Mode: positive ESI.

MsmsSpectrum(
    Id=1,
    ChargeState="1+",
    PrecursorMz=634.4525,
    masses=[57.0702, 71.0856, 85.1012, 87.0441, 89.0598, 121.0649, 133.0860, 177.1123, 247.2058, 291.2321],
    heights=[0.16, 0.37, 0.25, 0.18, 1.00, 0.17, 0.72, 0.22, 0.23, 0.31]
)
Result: Nonoxynol-9, C33H60O10, [M+NH4]+, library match (level 2). SMILES CCCCCCCCCc1ccc(OCCOCCOCCOCCOCCOCCOCCOCCOCCO)cc1 A positional isomer or stereoisomer could give the same spectrum. It comes off at 423 s.
Peak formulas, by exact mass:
m/z 291.2321 C19H31O2+
m/z 247.2058 C17H27O+
m/z 177.1123 C8H17O4+
m/z 133.0860 C6H13O3+
m/z 121.0649 C8H9O+
m/z 89.0598 C4H9O2+
m/z 87.0441 C4H7O2+
m/z 85.1012 C6H13+
m/z 71.0856 C5H11+
m/z 57.0702 C4H9+

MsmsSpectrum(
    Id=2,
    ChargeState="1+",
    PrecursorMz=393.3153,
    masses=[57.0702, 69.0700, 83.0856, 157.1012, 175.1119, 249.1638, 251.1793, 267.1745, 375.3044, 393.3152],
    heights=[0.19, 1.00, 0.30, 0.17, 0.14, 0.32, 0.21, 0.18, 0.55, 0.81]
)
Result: Ion formula C28H41O+; adduct and structure open. It comes off at 423 s.
Peak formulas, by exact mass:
m/z 393.3152 precursor
m/z 375.3044 C28H39+ loss of H2O
m/z 267.1745 C19H23O+
m/z 251.1793 C19H23+
m/z 249.1638 C19H21+
m/z 175.1119 C12H15O+
m/z 157.1012 C12H13+
m/z 83.0856 C6H11+
m/z 69.0700 C5H9+
m/z 57.0702 C4H9+

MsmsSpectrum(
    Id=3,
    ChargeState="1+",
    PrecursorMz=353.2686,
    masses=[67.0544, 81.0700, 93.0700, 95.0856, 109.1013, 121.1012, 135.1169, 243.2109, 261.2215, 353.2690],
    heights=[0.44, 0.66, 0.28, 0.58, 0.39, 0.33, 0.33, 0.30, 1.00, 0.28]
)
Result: Lipid MG 18:3 (C21H36O4, [M+H]+); chains and positions are not fixed. It comes off at 426 s.
Peak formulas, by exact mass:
m/z 353.2690 precursor
m/z 261.2215 C18H29O+ loss of C3H8O3
m/z 243.2109 C18H27+
m/z 135.1169 C10H15+
m/z 109.1013 C8H13+
m/z 95.0856 C7H11+
m/z 93.0700 C7H9+
m/z 81.0700 C6H9+
m/z 67.0544 C5H7+

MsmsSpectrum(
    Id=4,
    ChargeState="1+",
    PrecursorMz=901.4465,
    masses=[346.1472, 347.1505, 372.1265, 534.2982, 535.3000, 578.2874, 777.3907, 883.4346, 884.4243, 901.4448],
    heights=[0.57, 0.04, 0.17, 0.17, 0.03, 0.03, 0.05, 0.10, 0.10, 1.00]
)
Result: No confident match or formula. It comes off at 428 s.

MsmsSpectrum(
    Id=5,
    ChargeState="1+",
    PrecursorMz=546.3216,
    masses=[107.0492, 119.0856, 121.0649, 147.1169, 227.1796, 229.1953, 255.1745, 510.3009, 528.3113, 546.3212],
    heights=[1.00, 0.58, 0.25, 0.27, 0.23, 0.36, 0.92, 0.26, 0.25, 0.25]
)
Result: Ion formula C34H44NO5+; adduct and structure open. It comes off at 428 s.
Peak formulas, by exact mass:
m/z 546.3212 precursor
m/z 528.3113 C34H42NO4+ loss of H2O
m/z 510.3009 C34H40NO3+ loss of 2 H2O
m/z 255.1745 C18H23O+
m/z 229.1953 C17H25+
m/z 227.1796 C17H23+
m/z 147.1169 C11H15+
m/z 121.0649 C8H9O+
m/z 119.0856 C9H11+
m/z 107.0492 C7H7O+

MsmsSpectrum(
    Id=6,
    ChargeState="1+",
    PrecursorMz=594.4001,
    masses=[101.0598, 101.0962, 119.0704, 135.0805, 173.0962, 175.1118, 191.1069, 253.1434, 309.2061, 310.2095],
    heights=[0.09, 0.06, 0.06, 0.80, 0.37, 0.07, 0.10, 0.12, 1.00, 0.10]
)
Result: Likely formula C33H52O8 ([M+NH4]+, ion C33H56NO8+). It comes off at 428 s.
Chance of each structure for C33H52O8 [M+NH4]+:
CCCCOCCOCC(O)COc1ccc(C(C)(C)c2ccc(OCC(O)COCCOCCCC)cc2)cc1 (in silico) (21%)
other (79%)
Peak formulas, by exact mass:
m/z 309.2061 C18H29O4+
m/z 253.1434 C14H21O4+
m/z 191.1069 C12H15O2+
m/z 175.1118 C12H15O+
m/z 173.0962 C12H13O+
m/z 135.0805 C9H11O+
m/z 119.0704 C5H11O3+
m/z 101.0962 C6H13O+
m/z 101.0598 C5H9O2+

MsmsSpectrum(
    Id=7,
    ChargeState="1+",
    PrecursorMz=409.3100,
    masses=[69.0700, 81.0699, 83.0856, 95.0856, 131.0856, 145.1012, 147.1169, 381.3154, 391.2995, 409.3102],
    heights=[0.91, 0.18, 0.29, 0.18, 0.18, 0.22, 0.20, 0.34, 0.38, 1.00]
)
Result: Tentative composition C28H41O2+. It comes off at 429 s.
Peak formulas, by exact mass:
m/z 409.3102 precursor
m/z 391.2995 C28H39O+ loss of H2O
m/z 381.3154 C27H41O+ loss of CO
m/z 147.1169 C11H15+
m/z 145.1012 C11H13+
m/z 131.0856 C10H11+
m/z 95.0856 C7H11+
m/z 83.0856 C6H11+
m/z 81.0699 C6H9+
m/z 69.0700 C5H9+

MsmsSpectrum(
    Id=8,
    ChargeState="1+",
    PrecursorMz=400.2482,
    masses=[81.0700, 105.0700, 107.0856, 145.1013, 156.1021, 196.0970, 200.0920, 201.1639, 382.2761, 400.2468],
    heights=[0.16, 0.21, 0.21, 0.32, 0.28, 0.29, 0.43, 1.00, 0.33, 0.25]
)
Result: Likely formula C24H33NO4 ([M+H]+, ion C24H34NO4+). It comes off at 431 s.
Chance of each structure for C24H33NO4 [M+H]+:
CC=CC=CC1C=CC2CC(C)CCC2C1(C)C(=O)C1C(=O)NC(C(C)O)C1=O (17%)
CC=CC=CC1C=CC2CC(C)CCC2C1(C)C(=O)C1=C(O)C(CO)N(C)C1=O (in silico) (7%)
other (76%)
Peak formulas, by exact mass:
m/z 400.2468 precursor
m/z 201.1639 C15H21+
m/z 200.0920 C9H14NO4+
m/z 196.0970 C10H14NO3+
m/z 156.1021 C8H14NO2+
m/z 145.1013 C11H13+
m/z 107.0856 C8H11+
m/z 105.0700 C8H9+
m/z 81.0700 C6H9+

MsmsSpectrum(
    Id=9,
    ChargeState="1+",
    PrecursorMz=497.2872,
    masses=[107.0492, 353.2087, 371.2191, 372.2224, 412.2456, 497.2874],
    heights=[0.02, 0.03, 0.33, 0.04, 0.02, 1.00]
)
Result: Likely formula C28H42O6 ([M+Na]+, ion C28H42NaO6+). It comes off at 431 s.
Peak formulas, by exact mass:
m/z 497.2874 precursor
m/z 371.2191 C21H32NaO4+
m/z 353.2087 C21H30NaO3+
m/z 107.0492 C7H7O+

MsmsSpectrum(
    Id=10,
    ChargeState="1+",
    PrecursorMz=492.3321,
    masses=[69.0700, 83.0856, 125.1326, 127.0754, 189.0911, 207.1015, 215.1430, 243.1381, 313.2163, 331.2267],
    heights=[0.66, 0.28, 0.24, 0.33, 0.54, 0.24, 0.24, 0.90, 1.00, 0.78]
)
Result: Ion formula C28H46NO6+; adduct and structure open. It comes off at 433 s.
Peak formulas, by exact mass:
m/z 331.2267 C21H31O3+
m/z 313.2163 C21H29O2+
m/z 243.1381 C16H19O2+
m/z 215.1430 C15H19O+
m/z 207.1015 C12H15O3+
m/z 189.0911 C12H13O2+
m/z 127.0754 C7H11O2+
m/z 125.1326 C9H17+
m/z 83.0856 C6H11+
m/z 69.0700 C5H9+

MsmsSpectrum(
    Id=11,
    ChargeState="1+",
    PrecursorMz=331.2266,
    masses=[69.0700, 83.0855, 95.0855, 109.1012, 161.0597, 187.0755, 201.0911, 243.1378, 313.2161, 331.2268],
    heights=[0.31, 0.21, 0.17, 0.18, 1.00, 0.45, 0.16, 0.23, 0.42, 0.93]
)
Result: Ion formula C21H31O3+; adduct and structure open. It comes off at 433 s.
Peak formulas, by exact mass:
m/z 331.2268 precursor
m/z 313.2161 C21H29O2+ loss of H2O
m/z 243.1378 C16H19O2+ loss of C5H12O
m/z 201.0911 C13H13O2+
m/z 187.0755 C12H11O2+
m/z 161.0597 C10H9O2+
m/z 109.1012 C8H13+
m/z 95.0855 C7H11+
m/z 83.0855 C6H11+
m/z 69.0700 C5H9+

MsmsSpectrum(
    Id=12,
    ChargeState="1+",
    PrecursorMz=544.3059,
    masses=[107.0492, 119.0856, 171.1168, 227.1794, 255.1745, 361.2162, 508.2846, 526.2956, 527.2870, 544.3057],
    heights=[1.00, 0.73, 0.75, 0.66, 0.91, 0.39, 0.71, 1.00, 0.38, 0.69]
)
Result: Ion formula C34H42NO5+; adduct and structure open. It comes off at 433 s.
Peak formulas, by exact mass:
m/z 544.3057 precursor
m/z 526.2956 C34H40NO4+ loss of H2O
m/z 508.2846 C34H38NO3+ loss of 2 H2O
m/z 361.2162 C25H29O2+
m/z 255.1745 C18H23O+
m/z 227.1794 C17H23+
m/z 171.1168 C13H15+
m/z 119.0856 C9H11+
m/z 107.0492 C7H7O+

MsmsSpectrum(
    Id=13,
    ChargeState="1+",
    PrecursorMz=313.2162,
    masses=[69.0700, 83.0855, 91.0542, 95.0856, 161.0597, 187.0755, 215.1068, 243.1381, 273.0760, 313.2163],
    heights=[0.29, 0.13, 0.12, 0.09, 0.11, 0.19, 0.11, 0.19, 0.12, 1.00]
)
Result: Ion formula C21H29O2+; adduct and structure open. It comes off at 434 s.
Peak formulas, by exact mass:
m/z 313.2163 precursor
m/z 243.1381 C16H19O2+ loss of C5H10
m/z 215.1068 C14H15O2+ loss of C7H14
m/z 187.0755 C12H11O2+
m/z 161.0597 C10H9O2+
m/z 95.0856 C7H11+
m/z 91.0542 C7H7+
m/z 83.0855 C6H11+
m/z 69.0700 C5H9+

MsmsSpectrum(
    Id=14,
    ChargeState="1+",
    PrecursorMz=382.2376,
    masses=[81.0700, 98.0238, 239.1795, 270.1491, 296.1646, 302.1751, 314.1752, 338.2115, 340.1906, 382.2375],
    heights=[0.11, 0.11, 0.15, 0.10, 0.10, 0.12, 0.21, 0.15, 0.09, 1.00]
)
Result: Ion formula C24H32NO3+; adduct and structure open. It comes off at 437 s.
Chance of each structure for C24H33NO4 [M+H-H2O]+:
Altersetin, CC=CC=CC1C=CC2CC(C)CCC2C1(C)C(O)=C1C(=O)NC(C(C)O)C1=O (30%)
other (70%)
Peak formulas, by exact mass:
m/z 382.2375 precursor
m/z 340.1906 C21H26NO3+ loss of C3H6
m/z 338.2115 C22H28NO2+ loss of C2H4O
m/z 314.1752 C19H24NO3+ loss of C5H8
m/z 302.1751 C18H24NO3+ loss of C6H8
m/z 296.1646 C19H22NO2+ loss of C5H10O
m/z 270.1491 C17H20NO2+
m/z 239.1795 C18H23+
m/z 98.0238 C4H4NO2+
m/z 81.0700 C6H9+

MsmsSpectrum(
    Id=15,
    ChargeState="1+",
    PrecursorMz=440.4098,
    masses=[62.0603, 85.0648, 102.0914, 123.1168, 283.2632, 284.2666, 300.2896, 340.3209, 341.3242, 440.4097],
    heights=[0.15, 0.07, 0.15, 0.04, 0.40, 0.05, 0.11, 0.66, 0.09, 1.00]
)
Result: Likely formula C27H53NO3 ([M+H]+, ion C27H54NO3+). Likely class: Fatty Acyls. It comes off at 437 s.
Chance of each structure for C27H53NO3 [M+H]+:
CCCCCCCCCCCCCCCC(=O)OCCN1C(C)(C)CC(O)CC1(C)C (in silico) (20%)
other (80%)
Peak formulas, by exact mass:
m/z 440.4097 precursor
m/z 340.3209 C21H42NO2+
m/z 300.2896 C18H38NO2+
m/z 283.2632 C18H35O2+
m/z 123.1168 C9H15+
m/z 102.0914 C5H12NO+
m/z 85.0648 C5H9O+
m/z 62.0603 C2H8NO+

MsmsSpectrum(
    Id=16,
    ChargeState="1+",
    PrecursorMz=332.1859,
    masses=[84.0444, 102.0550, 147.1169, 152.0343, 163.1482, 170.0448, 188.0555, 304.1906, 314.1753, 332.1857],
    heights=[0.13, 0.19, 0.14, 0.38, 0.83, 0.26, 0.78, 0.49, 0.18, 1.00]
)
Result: Ion formula C19H26NO4+; adduct and structure open. It comes off at 438 s.
Peak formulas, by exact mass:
m/z 332.1857 precursor
m/z 314.1753 C19H24NO3+ loss of H2O
m/z 304.1906 C18H26NO3+ loss of CO
m/z 170.0448 C7H8NO4+
m/z 163.1482 C12H19+
m/z 152.0343 C7H6NO3+
m/z 147.1169 C11H15+
m/z 102.0550 C4H8NO2+
m/z 84.0444 C4H6NO+

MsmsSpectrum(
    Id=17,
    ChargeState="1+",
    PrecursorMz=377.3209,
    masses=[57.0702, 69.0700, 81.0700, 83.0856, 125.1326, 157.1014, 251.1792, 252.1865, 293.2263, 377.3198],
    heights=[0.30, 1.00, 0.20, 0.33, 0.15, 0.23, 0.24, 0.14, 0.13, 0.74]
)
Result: Ion formula C28H41+; adduct and structure open. It comes off at 439 s.
Peak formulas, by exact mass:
m/z 377.3198 precursor
m/z 293.2263 C22H29+ loss of C6H12
m/z 252.1865 C19H24+•
m/z 251.1792 C19H23+
m/z 157.1014 C12H13+
m/z 125.1326 C9H17+
m/z 83.0856 C6H11+
m/z 81.0700 C6H9+
m/z 69.0700 C5H9+
m/z 57.0702 C4H9+

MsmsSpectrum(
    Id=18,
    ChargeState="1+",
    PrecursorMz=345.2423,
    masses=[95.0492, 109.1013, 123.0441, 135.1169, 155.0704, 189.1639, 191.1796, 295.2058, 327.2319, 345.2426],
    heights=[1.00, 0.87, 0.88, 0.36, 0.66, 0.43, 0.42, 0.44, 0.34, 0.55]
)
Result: Ion formula C22H33O3+; adduct and structure open. It comes off at 440 s.
Peak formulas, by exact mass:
m/z 345.2426 precursor
m/z 327.2319 C22H31O2+ loss of H2O
m/z 295.2058 C21H27O+ loss of CH6O2
m/z 191.1796 C14H23+
m/z 189.1639 C14H21+
m/z 155.0704 C8H11O3+
m/z 135.1169 C10H15+
m/z 123.0441 C7H7O2+
m/z 109.1013 C8H13+
m/z 95.0492 C6H7O+

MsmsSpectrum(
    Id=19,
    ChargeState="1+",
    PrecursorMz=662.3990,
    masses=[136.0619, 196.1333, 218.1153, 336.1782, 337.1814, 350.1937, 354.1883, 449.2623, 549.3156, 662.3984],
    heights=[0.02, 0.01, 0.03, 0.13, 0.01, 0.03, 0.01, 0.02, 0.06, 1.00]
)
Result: Likely formula C33H57N3O9 ([M+Na]+, ion C33H57N3NaO9+). It comes off at 442 s.
Chance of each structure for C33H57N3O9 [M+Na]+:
Enniatin B, CC(C)C1OC(=O)C(C(C)C)N(C)C(=O)C(C(C)C)OC(=O)C(C(C)C)N(C)C(=O)C(C(C)C)OC(=O)C(C(C)C)N(C)C1=O (30%)
CCC(C)C1OC(=O)C(C(C)C)N(C)C(=O)C(C(C)C)OC(=O)C(C(C)C)N(C)C(=O)C(C(C)C)OC(=O)C(C(C)C)NC1=O (7%)
CCC(C)C1OC(=O)C(C(C)C)N(C)C(=O)C(C(C)C)OC(=O)C(C(C)C)NC(=O)C(C(C)C)OC(=O)C(C(C)C)N(C)C1=O (7%)
CCC(C)C1OC(=O)C(C(C)C)N(C)C(=O)C(C(C)C)OC(=O)C(C(C)C)N(C)C(=O)C(C(C)C)OC(=O)C(CC)N(C)C1=O (in silico) (3%)
other (53%)
Peak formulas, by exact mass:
m/z 662.3984 precursor
m/z 449.2623 C22H38N2NaO6+
m/z 350.1937 C17H29NNaO5+
m/z 336.1782 C16H27NNaO5+
m/z 218.1153 C11H17NNaO2+
m/z 196.1333 C11H18NO2+

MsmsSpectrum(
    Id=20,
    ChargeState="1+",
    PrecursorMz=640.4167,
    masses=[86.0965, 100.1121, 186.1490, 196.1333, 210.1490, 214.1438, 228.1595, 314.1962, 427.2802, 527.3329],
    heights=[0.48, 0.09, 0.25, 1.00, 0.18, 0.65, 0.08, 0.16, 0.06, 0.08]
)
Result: C33H57N3O9, seen as [M+H]+. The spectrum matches Enniatin B, CC(C)C1OC(=O)C(C(C)C)N(C)C(=O)C(C(C)C)OC(=O)C(C(C)C)N(C)C(=O)C(C(C)C)OC(=O)C(C(C)C)N(C)C1=O (MSI level 2). It comes off at 442 s.
Peak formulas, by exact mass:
m/z 527.3329 C27H47N2O8+
m/z 427.2802 C22H39N2O6+
m/z 314.1962 C16H28NO5+
m/z 214.1438 C11H20NO3+
m/z 196.1333 C11H18NO2+
m/z 186.1490 C10H20NO2+
m/z 86.0965 C5H12N+

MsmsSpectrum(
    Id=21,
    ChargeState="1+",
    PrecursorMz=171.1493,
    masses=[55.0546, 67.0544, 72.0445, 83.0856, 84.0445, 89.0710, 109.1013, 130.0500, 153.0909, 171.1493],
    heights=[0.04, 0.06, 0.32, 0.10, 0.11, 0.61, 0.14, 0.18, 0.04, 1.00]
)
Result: Likely formula C9H18N2O ([M+H]+, ion C9H19N2O+). It comes off at 443 s.
Chance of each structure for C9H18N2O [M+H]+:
3-Cyclohexyl-1,1-dimethylurea, CN(C)C(=O)NC1CCCCC1 (14%)
other (86%)
Peak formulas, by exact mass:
m/z 171.1493 precursor
m/z 109.1013 C8H13+ loss of CH6N2O
m/z 89.0710 C3H9N2O+ loss of C6H10
m/z 84.0445 C4H6NO+ loss of C5H13N
m/z 83.0856 C6H11+ loss of C3H8N2O
m/z 72.0445 C3H6NO+ loss of C6H13N
m/z 67.0544 C5H7+
m/z 55.0546 C4H7+

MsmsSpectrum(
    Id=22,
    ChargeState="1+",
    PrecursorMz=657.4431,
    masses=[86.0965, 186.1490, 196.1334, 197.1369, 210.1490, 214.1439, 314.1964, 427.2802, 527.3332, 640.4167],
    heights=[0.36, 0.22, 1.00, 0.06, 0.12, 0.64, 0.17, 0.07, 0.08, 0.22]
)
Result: Likely formula C33H57N3O9 ([M+NH4]+, ion C33H61N4O9+). It comes off at 443 s.
Chance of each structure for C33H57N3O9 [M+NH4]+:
Enniatin B, CC(C)C1OC(=O)C(C(C)C)N(C)C(=O)C(C(C)C)OC(=O)C(C(C)C)N(C)C(=O)C(C(C)C)OC(=O)C(C(C)C)N(C)C1=O (13%)
CCC(C)C1C(=O)OC(C(C)C)C(=O)N(C)C(C(C)C)C(=O)OC(C(C)C)C(=O)N(C)C(CC)C(=O)OC(C(C)C)C(=O)N1C (in silico) (4%)
CCC(C)C1C(=O)OC(C(C)C)C(=O)N(C)C(C(C)CC)C(=O)OC(C(C)C)C(=O)N(C)C(C)C(=O)OC(C(C)C)C(=O)N1C (4%)
other (79%)
Peak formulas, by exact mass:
m/z 640.4167 C33H58N3O9+ loss of NH3
m/z 527.3332 C27H47N2O8+
m/z 427.2802 C22H39N2O6+
m/z 314.1964 C16H28NO5+
m/z 214.1439 C11H20NO3+
m/z 210.1490 C12H20NO2+
m/z 196.1334 C11H18NO2+
m/z 186.1490 C10H20NO2+
m/z 86.0965 C5H12N+

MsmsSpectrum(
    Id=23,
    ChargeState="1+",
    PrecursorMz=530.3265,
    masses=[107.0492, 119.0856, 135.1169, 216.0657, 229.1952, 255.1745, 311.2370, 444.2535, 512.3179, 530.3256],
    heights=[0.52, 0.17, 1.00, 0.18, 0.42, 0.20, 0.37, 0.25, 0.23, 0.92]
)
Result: Ion formula C34H44NO4+; adduct and structure open. It comes off at 445 s.
Peak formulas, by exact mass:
m/z 530.3256 precursor
m/z 512.3179 C34H42NO3+ loss of H2O
m/z 444.2535 C29H34NO3+ loss of C5H10O
m/z 311.2370 C22H31O+
m/z 255.1745 C18H23O+
m/z 229.1952 C17H25+
m/z 216.0657 C12H10NO3+
m/z 135.1169 C10H15+
m/z 119.0856 C9H11+
m/z 107.0492 C7H7O+

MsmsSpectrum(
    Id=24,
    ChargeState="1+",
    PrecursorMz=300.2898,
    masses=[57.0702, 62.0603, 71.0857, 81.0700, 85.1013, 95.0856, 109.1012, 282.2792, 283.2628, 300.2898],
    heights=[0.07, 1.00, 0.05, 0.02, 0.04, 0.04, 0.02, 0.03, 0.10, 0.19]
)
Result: C18H37NO2, seen as [M+H]+. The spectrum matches Palmitoylethanolamide, C(CCCCCCCCCCC)CCCC(=O)NCCO (MSI level 2). Lipid shorthand: NAE 16:0. Chain isomers are possible. It comes off at 446 s.
Peak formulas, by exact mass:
m/z 300.2898 precursor
m/z 283.2628 C18H35O2+ loss of NH3
m/z 282.2792 C18H36NO+ loss of H2O
m/z 109.1012 C8H13+
m/z 95.0856 C7H11+
m/z 85.1013 C6H13+
m/z 81.0700 C6H9+
m/z 71.0857 C5H11+
m/z 62.0603 C2H8NO+
m/z 57.0702 C4H9+

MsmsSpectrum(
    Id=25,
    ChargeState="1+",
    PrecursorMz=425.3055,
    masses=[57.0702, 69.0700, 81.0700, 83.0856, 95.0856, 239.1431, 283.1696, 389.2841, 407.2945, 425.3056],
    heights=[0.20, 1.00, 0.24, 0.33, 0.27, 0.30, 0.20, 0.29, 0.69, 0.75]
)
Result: Ion formula C28H41O3+; adduct and structure open. It comes off at 446 s.
Peak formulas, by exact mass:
m/z 425.3056 precursor
m/z 407.2945 C28H39O2+ loss of H2O
m/z 389.2841 C28H37O+ loss of 2 H2O
m/z 283.1696 C19H23O2+
m/z 239.1431 C17H19O+
m/z 95.0856 C7H11+
m/z 83.0856 C6H11+
m/z 81.0700 C6H9+
m/z 69.0700 C5H9+
m/z 57.0702 C4H9+

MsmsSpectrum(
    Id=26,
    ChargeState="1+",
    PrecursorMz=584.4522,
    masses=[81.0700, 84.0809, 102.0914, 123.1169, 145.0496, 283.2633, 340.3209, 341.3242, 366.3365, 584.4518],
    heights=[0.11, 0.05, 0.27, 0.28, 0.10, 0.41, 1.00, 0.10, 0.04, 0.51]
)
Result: Likely formula C33H61NO7 ([M+H]+, ion C33H62NO7+). Likely class: Fatty Acyls. It comes off at 446 s.
Chance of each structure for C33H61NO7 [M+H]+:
CCCCCCCCCCCCCCCC(=O)OCCN1C(C)(C)CC(OC(=O)CCC(=O)OCCO)CC1(C)C (in silico) (19%)
other (81%)
Peak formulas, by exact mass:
m/z 584.4518 precursor
m/z 366.3365 C23H44NO2+
m/z 340.3209 C21H42NO2+
m/z 283.2633 C18H35O2+
m/z 145.0496 C6H9O4+
m/z 123.1169 C9H15+
m/z 102.0914 C5H12NO+
m/z 84.0809 C5H10N+
m/z 81.0700 C6H9+

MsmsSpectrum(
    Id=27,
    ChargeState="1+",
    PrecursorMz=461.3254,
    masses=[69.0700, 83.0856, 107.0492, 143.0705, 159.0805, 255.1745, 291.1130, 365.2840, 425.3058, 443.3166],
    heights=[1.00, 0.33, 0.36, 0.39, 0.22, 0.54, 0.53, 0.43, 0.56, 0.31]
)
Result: Ion formula C28H45O5+; adduct and structure open. It comes off at 448 s.
Peak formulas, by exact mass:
m/z 443.3166 C28H43O4+ loss of H2O
m/z 425.3058 C28H41O3+ loss of 2 H2O
m/z 365.2840 C26H37O+ loss of C2H8O4
m/z 255.1745 C18H23O+
m/z 159.0805 C11H11O+
m/z 143.0705 C7H11O3+
m/z 107.0492 C7H7O+
m/z 83.0856 C6H11+
m/z 69.0700 C5H9+

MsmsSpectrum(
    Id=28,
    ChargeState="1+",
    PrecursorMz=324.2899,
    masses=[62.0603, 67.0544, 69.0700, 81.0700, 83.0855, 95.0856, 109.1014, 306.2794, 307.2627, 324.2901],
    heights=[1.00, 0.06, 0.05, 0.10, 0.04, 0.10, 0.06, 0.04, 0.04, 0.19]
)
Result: Lipid NAE 18:2 (C20H37NO2, [M+H]+); chains and positions are not fixed. It comes off at 448 s.
Peak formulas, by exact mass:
m/z 324.2901 precursor
m/z 306.2794 C20H36NO+ loss of H2O
m/z 109.1014 C8H13+
m/z 95.0856 C7H11+
m/z 81.0700 C6H9+
m/z 69.0700 C5H9+
m/z 67.0544 C5H7+
m/z 62.0603 C2H8NO+

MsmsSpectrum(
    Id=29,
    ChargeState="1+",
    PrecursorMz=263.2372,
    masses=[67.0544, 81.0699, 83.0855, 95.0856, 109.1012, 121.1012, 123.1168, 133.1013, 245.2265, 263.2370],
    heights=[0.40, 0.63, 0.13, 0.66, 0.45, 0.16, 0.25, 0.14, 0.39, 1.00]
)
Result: Ion formula C18H31O+; adduct and structure open. It comes off at 449 s.
Peak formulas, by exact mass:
m/z 263.2370 precursor
m/z 245.2265 C18H29+ loss of H2O
m/z 133.1013 C10H13+
m/z 123.1168 C9H15+
m/z 109.1012 C8H13+
m/z 95.0856 C7H11+
m/z 83.0855 C6H11+
m/z 81.0699 C6H9+
m/z 67.0544 C5H7+

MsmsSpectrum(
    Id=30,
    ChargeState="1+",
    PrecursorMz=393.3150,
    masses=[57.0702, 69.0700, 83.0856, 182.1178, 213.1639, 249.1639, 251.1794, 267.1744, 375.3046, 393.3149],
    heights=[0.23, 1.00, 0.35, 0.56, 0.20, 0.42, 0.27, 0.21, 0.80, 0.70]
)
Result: Ion formula C28H41O+; adduct and structure open. It comes off at 450 s.
Peak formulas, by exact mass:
m/z 393.3149 precursor
m/z 375.3046 C28H39+ loss of H2O
m/z 267.1744 C19H23O+
m/z 251.1794 C19H23+
m/z 249.1639 C19H21+
m/z 213.1639 C16H21+
m/z 83.0856 C6H11+
m/z 69.0700 C5H9+
m/z 57.0702 C4H9+

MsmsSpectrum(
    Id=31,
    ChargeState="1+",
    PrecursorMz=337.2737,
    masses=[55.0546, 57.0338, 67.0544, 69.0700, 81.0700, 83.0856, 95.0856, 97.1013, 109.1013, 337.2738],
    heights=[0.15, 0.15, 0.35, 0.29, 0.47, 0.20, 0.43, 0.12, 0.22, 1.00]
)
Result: Ion formula C21H37O3+; adduct and structure open. It comes off at 450 s.
Peak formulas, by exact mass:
m/z 337.2738 precursor
m/z 109.1013 C8H13+
m/z 97.1013 C7H13+
m/z 95.0856 C7H11+
m/z 83.0856 C6H11+
m/z 81.0700 C6H9+
m/z 69.0700 C5H9+
m/z 67.0544 C5H7+
m/z 57.0338 C3H5O+
m/z 55.0546 C4H7+

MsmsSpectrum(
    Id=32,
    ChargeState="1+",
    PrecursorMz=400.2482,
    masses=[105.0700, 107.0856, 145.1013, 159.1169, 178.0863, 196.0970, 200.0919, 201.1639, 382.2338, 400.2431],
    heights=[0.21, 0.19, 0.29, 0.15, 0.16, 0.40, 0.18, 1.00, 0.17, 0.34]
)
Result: [M+H]+ of C24H33NO4. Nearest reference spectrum Altersetin, C12C=CC(C=CC=CC)C(C)(C(O)=C3C(=O)C(C(C)O)N=C3O)C1CCC(C)C2; the fit is partial, so an isomer is as likely. Ambiguous: CC=CC=CC1C=CC2CC(C)CCC2C1(C)C(=O)c1c(O)[nH]c(C(C)O)c1O fits too. It comes off at 453 s.
Peak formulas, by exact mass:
m/z 201.1639 C15H21+
m/z 196.0970 C10H14NO3+
m/z 178.0863 C10H12NO2+
m/z 159.1169 C12H15+
m/z 145.1013 C11H13+
m/z 107.0856 C8H11+
m/z 105.0700 C8H9+

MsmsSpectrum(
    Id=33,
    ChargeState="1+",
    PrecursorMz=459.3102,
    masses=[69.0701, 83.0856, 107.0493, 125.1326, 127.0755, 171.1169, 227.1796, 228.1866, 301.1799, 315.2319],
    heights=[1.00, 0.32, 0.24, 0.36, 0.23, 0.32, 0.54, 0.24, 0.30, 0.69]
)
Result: Ion formula C28H43O5+; adduct and structure open. It comes off at 455 s.
Peak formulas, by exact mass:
m/z 315.2319 C21H31O2+
m/z 301.1799 C19H25O3+
m/z 228.1866 C17H24+•
m/z 227.1796 C17H23+
m/z 171.1169 C13H15+
m/z 127.0755 C7H11O2+
m/z 125.1326 C9H17+
m/z 107.0493 C7H7O+
m/z 83.0856 C6H11+
m/z 69.0701 C5H9+

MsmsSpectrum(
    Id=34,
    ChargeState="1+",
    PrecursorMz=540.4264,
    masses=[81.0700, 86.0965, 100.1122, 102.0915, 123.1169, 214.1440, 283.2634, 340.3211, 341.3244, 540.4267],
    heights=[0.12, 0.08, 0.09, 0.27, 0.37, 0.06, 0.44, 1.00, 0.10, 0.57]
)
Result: Likely formula C31H57NO6 ([M+H]+, ion C31H58NO6+). It comes off at 456 s.
Chance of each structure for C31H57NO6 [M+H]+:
CCCCCCCCCCCCCCCC(=O)OCCN1C(C)(C)CC(OC(=O)CCC(=O)O)CC1(C)C (in silico) (23%)
other (77%)
Peak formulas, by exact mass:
m/z 540.4267 precursor
m/z 340.3211 C21H42NO2+
m/z 283.2634 C18H35O2+
m/z 214.1440 C11H20NO3+
m/z 123.1169 C9H15+
m/z 102.0915 C5H12NO+
m/z 100.1122 C6H14N+
m/z 86.0965 C5H12N+
m/z 81.0700 C6H9+

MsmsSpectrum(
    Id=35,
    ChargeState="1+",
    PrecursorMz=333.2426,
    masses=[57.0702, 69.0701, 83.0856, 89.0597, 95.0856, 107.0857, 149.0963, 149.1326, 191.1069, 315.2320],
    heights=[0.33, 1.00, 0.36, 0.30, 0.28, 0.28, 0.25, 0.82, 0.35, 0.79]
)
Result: Ion formula C21H33O3+; adduct and structure open. Likely class: Prenol lipids. It comes off at 456 s.
Peak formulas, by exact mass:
m/z 315.2320 C21H31O2+ loss of H2O
m/z 191.1069 C12H15O2+
m/z 149.1326 C11H17+
m/z 149.0963 C10H13O+
m/z 107.0857 C8H11+
m/z 95.0856 C7H11+
m/z 83.0856 C6H11+
m/z 69.0701 C5H9+
m/z 57.0702 C4H9+

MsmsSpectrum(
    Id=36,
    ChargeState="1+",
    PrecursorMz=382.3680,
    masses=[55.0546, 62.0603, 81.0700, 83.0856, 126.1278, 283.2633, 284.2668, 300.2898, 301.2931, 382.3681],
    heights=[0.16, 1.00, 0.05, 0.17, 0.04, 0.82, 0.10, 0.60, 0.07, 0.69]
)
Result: NAE 22:1, C24H47NO2, [M+H]+; N-acylethanolamine by its class-specific fragments. It comes off at 459 s.
Peak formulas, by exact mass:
m/z 382.3681 precursor
m/z 300.2898 C18H38NO2+ loss of C6H10
m/z 283.2633 C18H35O2+ loss of C6H13N
m/z 83.0856 C6H11+
m/z 81.0700 C6H9+
m/z 62.0603 C2H8NO+
m/z 55.0546 C4H7+

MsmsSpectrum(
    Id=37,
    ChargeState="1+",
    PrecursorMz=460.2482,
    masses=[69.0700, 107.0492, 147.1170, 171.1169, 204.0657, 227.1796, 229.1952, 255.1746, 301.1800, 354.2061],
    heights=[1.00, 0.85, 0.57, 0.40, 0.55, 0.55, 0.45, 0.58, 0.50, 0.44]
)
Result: Ion formula C29H34NO4+; adduct and structure open. It comes off at 459 s.
Peak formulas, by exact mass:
m/z 354.2061 C22H28NO3+
m/z 301.1800 C19H25O3+
m/z 255.1746 C18H23O+
m/z 229.1952 C17H25+
m/z 227.1796 C17H23+
m/z 204.0657 C11H10NO3+
m/z 171.1169 C13H15+
m/z 147.1170 C11H15+
m/z 107.0492 C7H7O+
m/z 69.0700 C5H9+

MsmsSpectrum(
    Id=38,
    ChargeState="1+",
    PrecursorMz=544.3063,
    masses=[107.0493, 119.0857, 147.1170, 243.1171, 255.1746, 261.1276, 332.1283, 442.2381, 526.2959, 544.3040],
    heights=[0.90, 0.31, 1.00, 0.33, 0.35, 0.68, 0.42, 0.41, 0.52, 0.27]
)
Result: Ion formula C34H42NO5+; adduct and structure open. It comes off at 463 s.
Peak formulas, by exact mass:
m/z 544.3040 precursor
m/z 526.2959 C34H40NO4+ loss of H2O
m/z 442.2381 C29H32NO3+
m/z 332.1283 C21H18NO3+
m/z 261.1276 C19H17O+
m/z 255.1746 C18H23O+
m/z 243.1171 C19H15+
m/z 147.1170 C11H15+
m/z 119.0857 C9H11+
m/z 107.0493 C7H7O+

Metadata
Sample origin: Alternaria
MS platform: Q Exactive
Sample: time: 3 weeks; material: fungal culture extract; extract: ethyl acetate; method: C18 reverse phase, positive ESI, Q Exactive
Project: Chemical and Genetic Fungal Diversity
MassIVE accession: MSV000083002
